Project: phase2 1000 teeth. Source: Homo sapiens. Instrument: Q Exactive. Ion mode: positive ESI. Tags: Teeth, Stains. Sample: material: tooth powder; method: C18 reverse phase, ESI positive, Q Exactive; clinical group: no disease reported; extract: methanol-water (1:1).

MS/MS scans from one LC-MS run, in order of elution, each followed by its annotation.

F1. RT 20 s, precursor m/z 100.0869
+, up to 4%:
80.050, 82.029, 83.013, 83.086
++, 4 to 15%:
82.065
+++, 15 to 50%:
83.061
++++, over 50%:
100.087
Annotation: Likely formula C4H9N3 ([M+H]+, ion C4H10N3+). (p = 0.92).
Assigned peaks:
  m/z 83.061 C4H7N2+ (NH3 lost)
  m/z 100.087 precursor

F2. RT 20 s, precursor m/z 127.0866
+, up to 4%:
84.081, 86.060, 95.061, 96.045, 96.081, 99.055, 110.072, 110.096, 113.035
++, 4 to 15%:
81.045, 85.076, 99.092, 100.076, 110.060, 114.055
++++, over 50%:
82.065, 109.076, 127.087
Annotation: Composition C6H11N2O+; not identified further. (p = 0.99).
Assigned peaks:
  m/z 81.045 C4H5N2+ (C2H6O lost)
  m/z 82.065 C5H8N+ (CH3NO lost)
  m/z 84.081 C5H10N+ (HNCO lost)
  m/z 85.076 C4H9N2+ (C2H2O lost)
  m/z 99.092 C5H11N2+ (CO lost)
  m/z 100.076 C5H10NO+ (HCN lost)
  m/z 109.076 C6H9N2+ (H2O lost)
  m/z 110.060 C6H8NO+ (NH3 lost)
  m/z 127.087 precursor

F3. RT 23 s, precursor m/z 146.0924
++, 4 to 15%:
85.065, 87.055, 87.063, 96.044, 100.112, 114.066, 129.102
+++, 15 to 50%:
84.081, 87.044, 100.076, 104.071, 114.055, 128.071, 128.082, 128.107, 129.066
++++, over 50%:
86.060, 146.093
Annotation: Likely formula C5H11N3O2 ([M+H]+, ion C5H12N3O2+). (p = 0.97).
Assigned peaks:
  m/z 86.060 C4H8NO+ (CH4N2O lost)
  m/z 87.044 C4H7O2+ (CH5N3 lost)
  m/z 87.055 C3H7N2O+ (C2H5NO lost)
  m/z 104.071 C4H10NO2+ (CH2N2 lost)
  m/z 114.066 C4H8N3O+ (CH4O lost)
  m/z 128.082 C5H10N3O+ (H2O lost)
  m/z 129.066 C5H9N2O2+ (NH3 lost)
  m/z 146.093 precursor
Chance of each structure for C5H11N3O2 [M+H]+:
  4-guanidinobutanoic acid, NC(N)=NCCCC(=O)O: 0.49
  4-(hydrazinylmethylideneamino)butanoic acid, NN=CNCCCC(=O)O: 0.08
  something else: 0.43

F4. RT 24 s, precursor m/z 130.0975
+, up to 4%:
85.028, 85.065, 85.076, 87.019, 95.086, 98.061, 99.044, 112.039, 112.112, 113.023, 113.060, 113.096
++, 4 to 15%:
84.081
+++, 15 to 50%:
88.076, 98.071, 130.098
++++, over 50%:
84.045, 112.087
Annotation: Composition C5H12N3O+; not identified further. (p = 1.00).
Assigned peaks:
  m/z 84.045 C4H6NO+ (CH6N2 lost)
  m/z 88.076 C4H10NO+ (CH2N2 lost)
  m/z 98.071 C4H8N3+ (CH4O lost)
  m/z 112.087 C5H10N3+ (H2O lost)
  m/z 130.098 precursor
Chance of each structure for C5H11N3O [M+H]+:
  2-hydroxypyrrolidine-1-carboximidamide, N=C(N)N1CCCC1O: 0.06
  4-guanidinobutanal, N=C(N)NCCCC=O: 0.05
  something else: 0.89

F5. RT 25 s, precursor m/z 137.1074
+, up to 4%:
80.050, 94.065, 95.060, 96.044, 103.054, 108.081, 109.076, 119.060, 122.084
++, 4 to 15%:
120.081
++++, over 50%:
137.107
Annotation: Composition C8H13N2+; not identified further. (p = 1.00).
Assigned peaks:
  m/z 80.050 C5H6N+ (C3H7N lost)
  m/z 94.065 C6H8N+ (C2H5N lost)
  m/z 95.060 C5H7N2+ (C3H6 lost)
  m/z 108.081 C7H10N+ (CH3N lost)
  m/z 109.076 C6H9N2+ (C2H4 lost)
  m/z 120.081 C8H10N+ (NH3 lost)
  m/z 137.107 precursor

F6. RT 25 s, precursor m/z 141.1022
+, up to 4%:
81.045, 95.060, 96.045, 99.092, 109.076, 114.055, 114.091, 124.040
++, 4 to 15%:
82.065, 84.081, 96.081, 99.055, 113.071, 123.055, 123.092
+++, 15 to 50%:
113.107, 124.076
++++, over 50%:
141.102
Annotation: Composition C7H13N2O+; not identified further. (p = 0.99).
Assigned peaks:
  m/z 81.045 C4H5N2+ (C3H8O lost)
  m/z 82.065 C5H8N+ (C2H5NO lost)
  m/z 84.081 C5H10N+ (C2H3NO lost)
  m/z 95.060 C5H7N2+ (C2H6O lost)
  m/z 96.045 C5H6NO+ (C2H7N lost)
  m/z 96.081 C6H10N+ (CH3NO lost)
  m/z 99.055 C4H7N2O+ (C3H6 lost)
  m/z 99.092 C5H11N2+ (C2H2O lost)
  m/z 109.076 C6H9N2+ (CH4O lost)
  m/z 113.071 C5H9N2O+ (C2H4 lost)
  m/z 113.107 C6H13N2+ (CO lost)
  m/z 114.091 C6H12NO+ (HCN lost)
  m/z 123.092 C7H11N2+ (H2O lost)
  m/z 124.076 C7H10NO+ (NH3 lost)
  m/z 141.102 precursor

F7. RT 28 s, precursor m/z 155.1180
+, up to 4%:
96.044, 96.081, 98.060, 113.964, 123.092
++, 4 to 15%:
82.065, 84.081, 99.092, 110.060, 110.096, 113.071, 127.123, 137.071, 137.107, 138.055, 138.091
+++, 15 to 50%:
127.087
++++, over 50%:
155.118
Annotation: Composition C8H15N2O+; not identified further. (p = 0.99).
Assigned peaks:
  m/z 82.065 C5H8N+ (C3H7NO lost)
  m/z 84.081 C5H10N+ (C3H5NO lost)
  m/z 96.044 C5H6NO+ (C3H9N lost)
  m/z 96.081 C6H10N+ (C2H5NO lost)
  m/z 98.060 C5H8NO+ (C3H7N lost)
  m/z 99.092 C5H11N2+ (C3H4O lost)
  m/z 110.060 C6H8NO+ (C2H7N lost)
  m/z 110.096 C7H12N+ (CH3NO lost)
  m/z 113.071 C5H9N2O+ (C3H6 lost)
  m/z 123.092 C7H11N2+ (CH4O lost)
  m/z 127.087 C6H11N2O+ (C2H4 lost)
  m/z 127.123 C7H15N2+ (CO lost)
  m/z 137.107 C8H13N2+ (H2O lost)
  m/z 138.091 C8H12NO+ (NH3 lost)
  m/z 155.118 precursor

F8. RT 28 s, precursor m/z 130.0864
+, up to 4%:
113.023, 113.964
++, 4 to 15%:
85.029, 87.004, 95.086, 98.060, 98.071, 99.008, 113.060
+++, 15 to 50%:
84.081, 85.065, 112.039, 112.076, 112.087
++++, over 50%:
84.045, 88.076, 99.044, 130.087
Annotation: Likely formula C6H11NO2 ([M+H]+, ion C6H12NO2+). (p = 0.89).
Assigned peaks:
  m/z 84.045 C4H6NO+ (C2H6O lost)
  m/z 84.081 C5H10N+ (CH2O2 lost)
  m/z 85.029 C4H5O2+ (C2H7N lost)
  m/z 85.065 C5H9O+ (CH3NO lost)
  m/z 88.076 C4H10NO+ (C2H2O lost)
  m/z 98.060 C5H8NO+ (CH4O lost)
  m/z 99.044 C5H7O2+ (CH5N lost)
  m/z 112.076 C6H10NO+ (H2O lost)
  m/z 113.060 C6H9O2+ (NH3 lost)
  m/z 130.087 precursor
